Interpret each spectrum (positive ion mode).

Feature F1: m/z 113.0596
strong (>30%): 113.0596 [precursor] 69.0335 [C4H5O+]
medium (5-30%): 67.0543 [C5H7+] 72.9371 95.0491 [C6H7O+] 95.0854 71.0491 [C4H7O+] 90.9476
weak (<5%): 86.0599 79.0542 96.0807 69.0699 [C5H9+] 57.0338 [C3H5O+] 85.0647 [C5H9O+]
ID: Composition C6H9O2+; not identified further. Retention time: 0.0 min.
Chance of each structure for C6H10O3 [M+H-H2O]+: (Hydroxyethyl)methacrylate, C=C(C)C(=O)OCCO, p=0.14 | none of these, p=0.86

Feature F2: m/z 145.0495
strong (>30%): 85.0284 [C4H5O2+] 145.0499 [precursor] 121.9660 99.0439 [C5H7O2+] 122.0190 118.9672 83.0126 [C4H3O2+] 127.0389 [C6H7O3+] 71.0491 [C4H7O+]
medium (5-30%): 113.0231 [C5H5O3+] 117.0696 69.0336 [C4H5O+] 57.0338 [C3H5O+] 55.0545 [C4H7+]
ID: Composition C6H9O4+; not identified further. Retention time: 0.1 min.

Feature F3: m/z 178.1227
strong (>30%): 178.1235 [precursor] 119.0490 [C8H7O+]
medium (5-30%): 58.0653 [C3H8N+] 72.0807 [C4H10N+] 116.1068 132.0806 [C9H10N+] 102.0912 [C5H12NO+] 147.0438 59.0493 [C3H7O+] 118.0861 73.0283 156.0503 132.0656 91.0541 [C7H7+]
ID: Composition C11H16NO+; not identified further. Retention time: 0.3 min.

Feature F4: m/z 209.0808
strong (>30%): 177.0544 [C10H9O3+] 209.0792 [precursor] 55.0181 [C3H3O+] 149.0596 [C9H9O2+]
medium (5-30%): 84.9596 191.0688 121.0647 [C8H9O+] 87.0440 [C4H7O2+] 145.0282 [C9H5O2+] 103.0390 [C4H7O3+] 187.0074 158.9766 93.0698 [C7H9+] 131.0490 [C9H7O+]
ID: Composition C11H13O4+; not identified further. Retention time: 0.5 min.

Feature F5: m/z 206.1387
strong (>30%): 76.0757 [C3H10NO+] 206.1381 [precursor] 188.1279 [C9H18NO3+]
medium (5-30%): 102.0549 [C4H8NO2+] 120.0806 170.1174 [C9H16NO2+] 58.0653 [C3H8N+] 171.0652 95.0490 [C6H7O+] 149.0960 74.0235 [C2H4NO2+] 125.0597 161.0597 85.0647 [C5H9O+]
ID: C9H19NO4, [M+H]+: Dexpanthenol or an isomer (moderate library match). CC(C)(CO)C(O)C(=O)NCCCO. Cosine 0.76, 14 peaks. Retention time: 0.5 min.

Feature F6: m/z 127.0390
strong (>30%): 127.0389 [precursor]
medium (5-30%): 83.0490 [C5H7O+] 109.0284 [C6H5O2+] 81.0699 85.0283 [C4H5O2+] 81.0335 [C5H5O+] 109.0647 99.0804 85.0647
weak (<5%): 71.0492 [C4H7O+] 82.0651 100.0755 79.0541 99.0440 [C5H7O2+]
ID: Composition C6H7O3+; not identified further. Retention time: 0.5 min.

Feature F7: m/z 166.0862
strong (>30%): 120.0806 [C8H10N+]
medium (5-30%): 84.9596 166.0857 [precursor] 102.9702 121.0839 105.0334 [C7H5O+]
weak (<5%): 149.0595 [C9H9O2+] 120.9806 131.0490 143.0021 109.0647 143.9975 107.0854 107.0490
ID: Composition C9H12NO2+; not identified further. Retention time: 0.6 min.

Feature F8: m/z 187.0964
strong (>30%): 123.0803 [C8H11O+] 141.0908 [C8H13O2+] 81.0698 [C6H9+] 151.0752 [C9H11O2+] 187.0957 [precursor] 169.0856 [C9H13O3+] 127.0751 [C7H11O2+] 95.0854 [C7H11+] 109.0647 [C7H9O+] 99.0803 [C6H11O+]
medium (5-30%): 67.0543 [C5H7+] 146.0599 99.0439 [C5H7O2+] 88.0215
ID: C9H15O4+; most likely C9H14O4 as [M+H]+. No structure assigned. Retention time: 0.6 min.

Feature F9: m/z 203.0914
strong (>30%): 111.0439 [C6H7O2+] 129.0545 [C6H9O3+] 101.0597 [C5H9O2+] 203.0906 [precursor] 147.0650 [C6H11O4+] 83.0490 [C5H7O+]
medium (5-30%): 139.9820 57.0337 [C3H5O+] 55.0545 [C4H7+] 99.0439 [C5H7O2+] 139.0753 [C8H11O2+] 86.0598 123.0802 [C8H11O+] 185.0800 [C9H13O4+]
ID: Composition C9H15O5+; not identified further. Retention time: 0.7 min.
Chance of each structure: 6-(2,3-dihydroxypropoxy)-6-oxohexanoic acid, O=C(O)CCCCC(=O)OCC(O)CO as [M+H-H2O]+, p=0.09 | 6-(oxiran-2-ylmethoxy)-6-oxohexanoic acid, O=C(O)CCCCC(=O)OCC1CO1 as [M+H]+, p=0.03 | O=C1CCCCC(=O)OCC(O)CO1 as [M+H]+ (in silico), p=0.03 | none of these, p=0.85

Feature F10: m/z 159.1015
strong (>30%): 97.0647 [C6H9O+] 141.0909 [C8H13O2+]
medium (5-30%): 95.0855 [C7H11+] 113.9636 113.0596 [C6H9O2+] 123.0803 [C8H11O+] 131.9741 81.0698 [C6H9+] 146.9612 55.9347 71.0491 [C4H7O+] 128.9505 99.0440 [C5H7O2+] 98.0680
ID: C8H15O3+; most likely C8H14O3 as [M+H]+. No structure assigned. Retention time: 0.7 min.

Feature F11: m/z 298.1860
strong (>30%): 253.1276 [C10H21O7+] 103.0387 [C4H7O3+] 87.0440 [C4H7O2+] 133.0860 [C6H13O3+] 89.0597 [C4H9O2+] 256.2633 95.0852 [C7H11+] 235.1169 [C10H19O6+] 107.0490 [C7H7O+] 99.0437 [C5H7O2+] 207.1222 [C9H19O5+] 281.1358
medium (5-30%): 81.0696 [C6H9+] 275.0218
ID: C12H28NO7+; most likely C12H24O7 as [M+NH4]+. No structure assigned. Retention time: 0.7 min.

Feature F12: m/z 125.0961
strong (>30%): 125.0961 [precursor] 107.0854 [C8H11+] 83.0490 [C5H7O+] 97.0647 [C6H9O+]
medium (5-30%): 79.0542 [C6H7+] 84.9596 81.0698 [C6H9+] 69.0335 [C4H5O+] 55.0545 [C4H7+] 97.0284 80.0495 69.0699 [C5H9+] 108.0442 83.0854 [C6H11+]
ID: Composition C8H13O+; not identified further. May be an in-source fragment. Retention time: 0.7 min.

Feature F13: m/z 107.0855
strong (>30%): 107.0854 [precursor] 79.0542 [C6H7+] 91.0542 [C7H7+] 105.0699
medium (5-30%): 80.0494 95.0492
weak (<5%): 67.0543 [C5H7+] 65.0386 [C5H5+] 88.0756 53.0389 [C4H5+] 80.0573 92.0573
ID: Composition C8H11+; not identified further. Retention time: 0.8 min.
Chance of each structure for C8H12O [M+H-H2O]+: 2,5-dimethylcyclohexa-2,4-dien-1-ol, CC1=CC=C(C)C(O)C1, p=0.07 | 1,5-dimethylcyclohexa-2,4-dien-1-ol, CC1=CC=CC(C)(O)C1, p=0.06 | 1,4-dimethylcyclohexa-2,4-dien-1-ol, CC1=CCC(C)(O)C=C1, p=0.05 | none of these, p=0.82

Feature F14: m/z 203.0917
strong (>30%): 111.0440 [C6H7O2+] 203.0907 [precursor] 129.0545 [C6H9O3+] 101.0597 [C5H9O2+] 147.0650 [C6H11O4+]
medium (5-30%): 139.9820 83.0490 [C5H7O+] 57.0338 [C3H5O+] 55.0545 [C4H7+] 123.0803 [C8H11O+] 139.0752 [C8H11O2+] 185.0795 157.0860 [C8H13O3+] 171.0853
ID: Composition C9H15O5+; not identified further. Retention time: 0.9 min.
Chance of each structure: 6-(2,3-dihydroxypropoxy)-6-oxohexanoic acid, O=C(O)CCCCC(=O)OCC(O)CO as [M+H-H2O]+, p=0.09 | 6-(oxiran-2-ylmethoxy)-6-oxohexanoic acid, O=C(O)CCCCC(=O)OCC1CO1 as [M+H]+, p=0.03 | O=C1CCCCC(=O)OCC(O)CO1 as [M+H]+ (in silico), p=0.03 | none of these, p=0.85

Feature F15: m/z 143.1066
strong (>30%): 71.0491 [C4H7O+] 85.0647 [C5H9O+] 107.0854 [C8H11+] 125.0959 [C8H13O+]
medium (5-30%): 97.1011 [C7H13+] 143.1065 [precursor] 73.0647 [C4H9O+] 120.0235 55.0545 [C4H7+] 83.0854 [C6H11+] 83.0491 [C5H7O+] 69.0335 [C4H5O+] 57.0701 [C4H9+] 81.0698 [C6H9+]
ID: C8H15O2+; most likely C8H14O2 as [M+H]+. No structure assigned. Retention time: 0.9 min.

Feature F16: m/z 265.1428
strong (>30%): 265.1424 [precursor]
medium (5-30%): 247.1325 [C15H19O3+] 135.0805 [C9H11O+] 175.0754 [C11H11O2+] 203.1066 [C13H15O2+] 187.1116 [C13H15O+] 165.0910 [C10H13O2+] 161.0956 [C11H13O+] 225.1093 119.0856 [C9H11+] 159.1167 [C12H15+] 193.0858 [C11H13O3+] 211.1113 [C15H15O+] 159.0801 [C11H11O+]
ID: C15H21O4+; most likely C15H20O4 as [M+H]+. No structure assigned. Retention time: 1.0 min.

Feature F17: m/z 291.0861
strong (>30%): 139.0388 [C7H7O3+] 123.0439 [C7H7O2+]
medium (5-30%): 165.0545 [C9H9O3+] 147.0438 [C9H7O2+] 207.0648 [C11H11O4+] 291.0863 [precursor] 140.0421
weak (<5%): 161.0596 [C10H9O2+] 179.0701 [C10H11O3+] 151.0388 [C8H7O3+] 124.0472 95.0490 [C6H7O+] 226.9223
ID: Level 2: epicatechin | C15H14O6 | [M+H]+ | Oc1cc(O)c2c(c1)OC(c1ccc(O)c(O)c1)C(O)C2 The spectrum does not separate it from 3`,4,4`,5,7-Pentahydroxyflavan (Oc1cc(O)c2c(c1)OC(c1ccc(O)c(O)c1)CC2O). Retention time: 1.0 min.

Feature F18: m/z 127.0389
strong (>30%): 127.0389 [precursor]
medium (5-30%): 109.0283 [C6H5O2+] 81.0698 81.0334 [C5H5O+]
weak (<5%): 83.0491 [C5H7O+] 109.0647 85.0284 [C4H5O2+] 71.0491 [C4H7O+] 82.0651 85.0647 99.0440 [C5H7O2+] 99.0803 100.0756 53.0389 [C4H5+]
ID: Composition C6H7O3+; not identified further. Retention time: 1.1 min.

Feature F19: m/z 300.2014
strong (>30%): 89.0596 [C4H9O2+ (*CCOCCO)] 133.0858 [C6H13O3+ (*CCOCCOCCO)] 283.1747 [C12H27O7+]
medium (5-30%): 177.1120 259.0250 87.0440 [C4H7O2+]
weak (<5%): 231.0317 239.1481 284.1785 281.1354 90.0631 195.1225 107.0704 95.0855
ID: C12H26O7, seen as [M+NH4]+; assigned to Hexaethylene glycol, OCCOCCOCCOCCOCCOCCO. Class: Organooxygen compounds. Retention time: 1.1 min.
Chance of each structure for C12H26O7 [M+NH4]+: Hexaethylene glycol, OCCOCCOCCOCCOCCOCCO, p=0.93 | none of these, p=0.07

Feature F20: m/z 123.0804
strong (>30%): 95.0491 [C6H7O+] 123.0803 [precursor] 95.0855 [C7H11+] 67.0543 [C5H7+]
medium (5-30%): 81.0699 [C6H9+] 96.0443 79.0542 [C6H7+] 80.0494 79.0178 [C5H3O+] 93.0698 [C7H9+] 105.0695 [C8H9+]
weak (<5%): 112.0391 88.0229 105.0337
ID: Composition C8H11O+; not identified further. May be an in-source fragment. Retention time: 1.1 min.

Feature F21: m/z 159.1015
strong (>30%): 97.0647 [C6H9O+] 141.0908 [C8H13O2+] 95.0854 [C7H11+] 113.9635 131.9741
medium (5-30%): 123.0802 [C8H11O+] 99.0803 [C6H11O+] 81.0698 [C6H9+] 146.9611 128.9505 55.9346 113.0595 [C6H9O2+] 113.0958 [C7H13O+] 117.9593
ID: C8H15O3+; most likely C8H14O3 as [M+H]+. No structure assigned. Retention time: 1.1 min.

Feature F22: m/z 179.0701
strong (>30%): 147.0439 [C9H7O2+] 179.0691 [precursor] 119.0490 [C8H7O+] 161.0595 [C10H9O2+] 56.9650
medium (5-30%): 55.0181 [C3H3O+] 73.0283 [C3H5O2+] 133.0647 [C9H9O+] 155.9748 58.0653 97.9912 91.0540 [C7H7+] 116.0018 105.0698 [C8H9+]
ID: C10H11O3+; most likely C10H10O3 as [M+H]+. No structure assigned. Retention time: 1.2 min.
Chance of each structure for C10H10O3 [M+H]+: Coniferyl aldehyde, COc1cc(C=CC=O)ccc1O, p=0.11 | 3-(3-hydroxy-4-methoxyphenyl)prop-2-enal, COc1ccc(C=CC=O)cc1O, p=0.06 | Methyl 4-hydroxycinnamate, COC(=O)C=Cc1ccc(O)cc1, p=0.03 | none of these, p=0.80

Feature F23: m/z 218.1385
strong (>30%): 183.1014 [C10H15O3+] 194.9434 176.9715
medium (5-30%): 165.0908 [C10H13O2+] 99.0440 [C5H7O2+] 194.9818 155.1062 [C9H15O2+] 113.0596 [C6H9O2+] 128.9503 100.1118 212.9534 146.9613 200.1278 [C10H18NO3+] 144.0808
ID: C10H20NO4+; most likely C10H16O4 as [M+NH4]+. No structure assigned. Retention time: 1.2 min.

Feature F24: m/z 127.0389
strong (>30%): 127.0389 [precursor]
medium (5-30%): 109.0283 [C6H5O2+] 81.0698 81.0335 [C5H5O+]
weak (<5%): 85.0283 [C4H5O2+] 83.0490 [C5H7O+] 109.0647 82.0650 85.0647 71.0491 [C4H7O+] 100.0755 99.0440 [C5H7O2+] 99.0804 55.0181 [C3H3O+]
ID: Composition C6H7O3+; not identified further. Retention time: 1.2 min.

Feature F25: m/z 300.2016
strong (>30%): 89.0596 [C4H9O2+ (*CCOCCO)] 133.0858 [C6H13O3+ (*CCOCCOCCO)] 283.1747 [C12H27O7+]
medium (5-30%): 177.1119
weak (<5%): 281.1343 259.0251 284.1781 87.0439 268.0707 185.0802 239.1481 107.0702 259.0643 195.1224
ID: C12H26O7, seen as [M+NH4]+; assigned to Hexaethylene glycol, OCCOCCOCCOCCOCCOCCO. Class: Organooxygen compounds. Retention time: 1.2 min.
Chance of each structure for C12H26O7 [M+NH4]+: Hexaethylene glycol, OCCOCCOCCOCCOCCOCCO, p=0.93 | none of these, p=0.07

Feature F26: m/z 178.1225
strong (>30%): 178.1223 [precursor] 119.0490 [C8H7O+] 147.0439
medium (5-30%): 161.0596 58.0653 [C3H8N+] 155.9747 55.0181 [C3H3O+] 73.0283 91.0541 [C7H7+] 133.0648 [C9H9O+]
weak (<5%): 105.0699 [C8H9+] 88.0215 133.1009 [C10H13+] 137.0597
ID: Composition C11H16NO+; not identified further. Retention time: 1.3 min.
Chance of each structure for C11H16NO [M]+: trimethyl(phenacyl)azanium, C[N+](C)(C)CC(=O)c1ccccc1, p=0.33 | none of these, p=0.67

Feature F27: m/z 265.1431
strong (>30%): 265.1430 [precursor] 247.1327 [C15H19O3+] 175.0753 [C11H11O2+] 135.0802 [C9H11O+] 223.0939 203.1066 [C13H15O2+]
medium (5-30%): 201.1272 [C14H17O+] 187.1114 [C13H15O+] 165.0912 [C10H13O2+] 229.1223 [C15H17O2+] 161.0961 [C11H13O+] 175.1113 [C12H15O+] 119.0854 [C9H11+] 159.1167 [C12H15+]
ID: Composition C15H21O4+; not identified further. Retention time: 1.3 min.

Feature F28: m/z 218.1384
strong (>30%): 183.1014 [C10H15O3+] 194.9434
medium (5-30%): 99.0440 [C5H7O2+] 165.0908 [C10H13O2+] 176.9715 155.1064 [C9H15O2+] 100.1120 200.1279 [C10H18NO3+] 194.9817 184.1049 144.0807
weak (<5%): 146.1174 127.0753 [C7H11O2+] 195.9435
ID: C10H20NO4+; most likely C10H16O4 as [M+NH4]+. No structure assigned. Retention time: 1.4 min.

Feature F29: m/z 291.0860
strong (>30%): 139.0389 [C7H7O3+] 123.0439 [C7H7O2+]
medium (5-30%): 165.0545 [C9H9O3+] 147.0439 [C9H7O2+] 207.0650 [C11H11O4+] 291.0865 [precursor]
weak (<5%): 140.0422 161.0595 [C10H9O2+] 179.0702 [C10H11O3+] 151.0388 [C8H7O3+] 169.0493 [C8H9O4+] 124.0472
ID: C15H14O6, seen as [M+H]+. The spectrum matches epicatechin, Oc1cc(O)c2c(c1)OC(c1ccc(O)c(O)c1)C(O)C2 (MSI level 2). The isomer 3`,4,4`,5,7-Pentahydroxyflavan (Oc1cc(O)c2c(c1)OC(c1ccc(O)c(O)c1)CC2O) fits about as well. Retention time: 1.4 min.

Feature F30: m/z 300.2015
strong (>30%): 89.0596 [C4H9O2+ (*CCOCCO)] 133.0859 [C6H13O3+ (*CCOCCOCCO)] 283.1750 [C12H27O7+]
medium (5-30%): 177.1121 185.0806 281.1352 153.0544 [C8H9O3+]
weak (<5%): 251.1256 87.0441 [C4H7O2+] 268.0701 284.1783 239.1494 98.9753 259.0680
ID: C12H26O7, seen as [M+NH4]+; assigned to Hexaethylene glycol, OCCOCCOCCOCCOCCOCCO. Retention time: 1.4 min.
Chance of each structure for C12H26O7 [M+NH4]+: Hexaethylene glycol, OCCOCCOCCOCCOCCOCCO, p=0.91 | none of these, p=0.09

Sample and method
Source given for the study: built environment
Instrument: Q Exactive
Sample: surface location: elevator_callButton; setting: office building; extract: 50% ethanol; method: C18 positive ESI Q Exactive Plus; material: metal surface swab
Dataset: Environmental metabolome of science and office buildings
